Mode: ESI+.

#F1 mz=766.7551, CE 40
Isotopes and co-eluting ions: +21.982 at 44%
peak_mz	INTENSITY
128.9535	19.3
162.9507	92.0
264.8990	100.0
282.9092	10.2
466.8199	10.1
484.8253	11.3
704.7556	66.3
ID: Not annotated. RT = 15.8 min

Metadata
Mass spectrometer: Thermo Q Exactive HF-X Orbitrap
Run type: pooled QC
Method: data-dependent MS/MS, positive mode
Sample: chromatography: HILIC; SeQuant ZIC- pHILIC (150 x 2.1mm,5um); material: Brain
Project: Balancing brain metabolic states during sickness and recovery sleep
